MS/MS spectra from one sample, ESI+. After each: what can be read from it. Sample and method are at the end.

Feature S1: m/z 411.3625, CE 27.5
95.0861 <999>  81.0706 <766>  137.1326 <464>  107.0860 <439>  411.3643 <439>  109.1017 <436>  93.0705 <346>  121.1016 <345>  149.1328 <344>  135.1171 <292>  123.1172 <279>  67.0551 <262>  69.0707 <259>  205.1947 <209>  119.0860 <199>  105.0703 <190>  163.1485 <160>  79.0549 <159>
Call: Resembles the [M+H-H2O]+ spectrum of Dipterocarpol (CC(C)=CCCC(C)(O)C1CCC2(C)C1CCC1C3(C)CCC(=O)C(C)(C)C3CCC12C, m/z 425.3778); the precursor differs by -CH2. 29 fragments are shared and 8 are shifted. Ion formula C29H47O+. The scaffold is a hypothesis.

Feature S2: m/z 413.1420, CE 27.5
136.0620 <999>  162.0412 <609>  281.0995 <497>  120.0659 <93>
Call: N6-Threonylcarbamoyladenosine, C15H20N6O8, [M+H]+, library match (level 2). SMILES CC(O)C(NC(=O)Nc1ncnc2c1ncn2C1OC(CO)C(O)C1O)C(=O)O.

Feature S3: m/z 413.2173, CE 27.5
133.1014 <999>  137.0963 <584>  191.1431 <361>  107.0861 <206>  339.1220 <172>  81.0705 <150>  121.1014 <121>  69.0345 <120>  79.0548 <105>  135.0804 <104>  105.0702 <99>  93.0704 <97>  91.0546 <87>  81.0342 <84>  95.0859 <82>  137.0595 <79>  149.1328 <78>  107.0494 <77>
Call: Likely formula C21H32O8 ([M+H]+, ion C21H33O8+). Confidence 0.93.
Chance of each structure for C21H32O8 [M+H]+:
- 21% CC(=O)OCC1OC(OC(C)C=CC2C(C)=CC(=O)CC2(C)C)C(O)C(O)C1O
- 79% not listed

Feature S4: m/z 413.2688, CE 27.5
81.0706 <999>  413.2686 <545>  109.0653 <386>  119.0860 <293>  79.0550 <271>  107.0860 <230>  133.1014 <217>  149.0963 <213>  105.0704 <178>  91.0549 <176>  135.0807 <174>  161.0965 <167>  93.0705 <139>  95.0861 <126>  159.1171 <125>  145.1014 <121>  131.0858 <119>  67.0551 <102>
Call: The ion is C26H37O4+. Confidence 0.98.

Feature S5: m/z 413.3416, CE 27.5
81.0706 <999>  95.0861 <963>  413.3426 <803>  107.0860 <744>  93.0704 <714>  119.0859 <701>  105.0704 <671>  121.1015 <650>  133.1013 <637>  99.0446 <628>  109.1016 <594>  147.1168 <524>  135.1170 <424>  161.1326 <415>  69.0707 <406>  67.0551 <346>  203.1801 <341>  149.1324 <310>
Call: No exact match. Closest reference: Protopanaxadiol, CC(C)=CCCC(C)(O)C1CCC2(C)C1C(O)CC1C3(C)CCC(O)C(C)(C)C3CCC12C ([M+H-H2O]+ 443.3884), shifted by -30.0470 (-C2H6). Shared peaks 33, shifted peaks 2. Ion formula C28H45O2+. Treat the relationship as a lead only.

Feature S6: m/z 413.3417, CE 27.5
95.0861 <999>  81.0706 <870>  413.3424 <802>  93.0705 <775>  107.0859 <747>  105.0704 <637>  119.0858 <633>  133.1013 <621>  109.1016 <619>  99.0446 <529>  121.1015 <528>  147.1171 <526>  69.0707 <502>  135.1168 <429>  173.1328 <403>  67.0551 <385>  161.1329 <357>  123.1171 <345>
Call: Ion formula probably C28H45O2+. Confidence 0.76.

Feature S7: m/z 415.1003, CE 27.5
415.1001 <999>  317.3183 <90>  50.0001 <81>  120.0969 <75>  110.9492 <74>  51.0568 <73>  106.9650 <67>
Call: No confident match or formula.

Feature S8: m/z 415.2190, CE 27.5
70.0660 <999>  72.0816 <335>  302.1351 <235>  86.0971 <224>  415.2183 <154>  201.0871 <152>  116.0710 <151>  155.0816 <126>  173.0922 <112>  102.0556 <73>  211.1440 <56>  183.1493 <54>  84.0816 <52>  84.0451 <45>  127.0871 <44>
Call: Likely formula C18H30N4O7 ([M+H]+, ion C18H31N4O7+). Confidence 0.95.

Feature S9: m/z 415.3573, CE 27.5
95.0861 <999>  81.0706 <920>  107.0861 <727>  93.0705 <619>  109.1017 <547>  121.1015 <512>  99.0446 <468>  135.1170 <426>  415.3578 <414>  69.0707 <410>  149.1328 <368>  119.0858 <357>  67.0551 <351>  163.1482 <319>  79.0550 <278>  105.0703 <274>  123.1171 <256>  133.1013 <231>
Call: The ion is C28H47O2+. Confidence 1.00.

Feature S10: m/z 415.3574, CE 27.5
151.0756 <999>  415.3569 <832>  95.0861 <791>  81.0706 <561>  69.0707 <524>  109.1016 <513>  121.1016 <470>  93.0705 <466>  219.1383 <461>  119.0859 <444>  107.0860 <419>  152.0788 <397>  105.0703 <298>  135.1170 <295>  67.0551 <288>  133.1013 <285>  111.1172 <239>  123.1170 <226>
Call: Ion formula probably C28H47O2+. Confidence 0.69.
Chance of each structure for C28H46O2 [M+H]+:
- 30% CC(C)=CCCC(C)CCCC(C)CCCC1(C)CCc2cc(O)c(C)c(C)c2O1
- 15% CC(=CCCC1(C)CCc2c(C)c(O)cc(C)c2O1)CCCC(C)CCCC(C)C
- 55% not listed

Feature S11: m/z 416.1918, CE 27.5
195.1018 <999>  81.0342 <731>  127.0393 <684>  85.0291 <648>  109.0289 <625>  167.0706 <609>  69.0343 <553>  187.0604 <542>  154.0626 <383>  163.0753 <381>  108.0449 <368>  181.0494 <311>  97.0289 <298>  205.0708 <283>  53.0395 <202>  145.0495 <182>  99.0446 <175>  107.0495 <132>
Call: Main product ions: 195.1018 C11H15O3+, 81.0342 C5H5O+. The ion is C19H30NO9+. Confidence 1.00.

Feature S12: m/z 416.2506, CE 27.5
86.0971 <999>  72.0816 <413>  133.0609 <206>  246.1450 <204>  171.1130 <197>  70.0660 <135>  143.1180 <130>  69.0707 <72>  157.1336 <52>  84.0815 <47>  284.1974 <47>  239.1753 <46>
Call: Likely formula C18H33N5O6 ([M+H]+, ion C18H34N5O6+). Confidence 0.94.

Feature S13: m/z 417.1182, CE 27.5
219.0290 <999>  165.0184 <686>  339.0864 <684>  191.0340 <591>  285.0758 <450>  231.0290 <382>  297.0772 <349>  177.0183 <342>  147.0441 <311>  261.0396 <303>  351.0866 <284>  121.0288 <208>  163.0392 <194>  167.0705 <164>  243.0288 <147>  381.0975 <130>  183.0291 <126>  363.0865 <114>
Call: Assigned ions: 339.0864 C19H15O6+, 285.0758 C16H13O5+, 231.0290 C12H7O5+, 219.0290 C11H7O5+, 191.0340 C10H7O4+, 165.0184 C8H5O4+. Level 3: related to the [M+H]+ ion of Hemiphloin, O=C1CC(c2ccc(O)cc2)Oc2cc(O)c(C3OC(CO)C(O)C(O)C3O)c(O)c21, with -H2O (-18.0106 Da). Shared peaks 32, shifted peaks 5. That gives C21H21O9+. Most simply water lost: an anhydro form, or an in-source dehydration ion of the same compound, position undetermined. The scaffold is a hypothesis.

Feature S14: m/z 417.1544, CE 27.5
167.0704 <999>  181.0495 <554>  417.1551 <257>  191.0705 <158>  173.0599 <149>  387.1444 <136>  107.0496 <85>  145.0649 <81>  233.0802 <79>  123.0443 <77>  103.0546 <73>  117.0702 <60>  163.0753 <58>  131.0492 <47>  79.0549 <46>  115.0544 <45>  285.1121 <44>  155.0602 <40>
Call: The ion is C22H25O8+. Confidence 0.98.

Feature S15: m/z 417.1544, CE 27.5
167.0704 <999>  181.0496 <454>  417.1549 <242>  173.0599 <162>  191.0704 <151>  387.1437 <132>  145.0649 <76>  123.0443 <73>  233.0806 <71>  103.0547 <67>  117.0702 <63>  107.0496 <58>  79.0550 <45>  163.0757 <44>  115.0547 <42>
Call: The ion is C22H25O8+. Confidence 0.99.
Chance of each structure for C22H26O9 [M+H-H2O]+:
- 34% Ciwujiatone, COc1cc(C(=O)C2COC(c3cc(OC)c(O)c(OC)c3)C2CO)cc(OC)c1O
- 66% not listed

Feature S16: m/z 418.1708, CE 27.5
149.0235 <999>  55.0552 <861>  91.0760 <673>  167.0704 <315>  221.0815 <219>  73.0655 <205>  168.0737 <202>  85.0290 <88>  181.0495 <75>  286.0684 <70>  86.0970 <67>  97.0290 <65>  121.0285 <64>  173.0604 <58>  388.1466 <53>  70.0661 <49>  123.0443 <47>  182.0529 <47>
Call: Likely formula C18H24O10 ([M+NH4]+, ion C18H28NO10+). Confidence 0.96.

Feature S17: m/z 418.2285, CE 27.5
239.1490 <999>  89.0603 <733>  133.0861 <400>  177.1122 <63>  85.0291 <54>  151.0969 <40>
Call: Likely formula C16H32O11 ([M+NH4]+, ion C16H36NO11+). Class: Organooxygen compounds. Confidence 1.00.
Chance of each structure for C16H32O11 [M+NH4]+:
- 20% OCCOCCOCCOCCOCCOC1OC(CO)C(O)C(O)C1O (in silico)
- 80% not listed

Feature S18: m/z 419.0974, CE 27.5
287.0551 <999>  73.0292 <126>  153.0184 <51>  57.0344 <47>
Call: [M+H]+ of Kaempferol-3-O-arabinoside (C20H18O10); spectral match. O=c1c(OC2OCC(O)C(O)C2O)c(-c2ccc(O)cc2)oc2cc(O)cc(O)c12 No standard was run, so an isomer is possible.

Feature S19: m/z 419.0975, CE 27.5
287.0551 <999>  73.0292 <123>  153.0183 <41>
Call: Assigned ions: 287.0551 C15H11O6+, 153.0183 C7H5O4+, 73.0292 C3H5O2+. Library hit: Kaempferol-3-O-arabinoside; C20H18O10; [M+H]+; O=c1c(OC2OCC(O)C(O)C2O)c(-c2ccc(O)cc2)oc2cc(O)cc(O)c12. A positional isomer or stereoisomer could give the same spectrum.

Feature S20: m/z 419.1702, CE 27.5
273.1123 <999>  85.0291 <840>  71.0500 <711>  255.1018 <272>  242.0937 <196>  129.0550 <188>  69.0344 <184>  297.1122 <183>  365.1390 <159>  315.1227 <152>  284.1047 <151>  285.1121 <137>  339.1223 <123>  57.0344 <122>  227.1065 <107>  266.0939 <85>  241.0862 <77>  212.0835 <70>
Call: Fragments: 273.1123 C16H17O4+, 255.1018 C16H15O3+, 85.0291 C4H5O2+, 71.0500 C4H7O+. Likely formula C22H26O8 ([M+H]+, ion C22H27O8+). Confidence 0.98.

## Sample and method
Study organism: Arundina graminifolia
Instrument: Q Exactive
Project: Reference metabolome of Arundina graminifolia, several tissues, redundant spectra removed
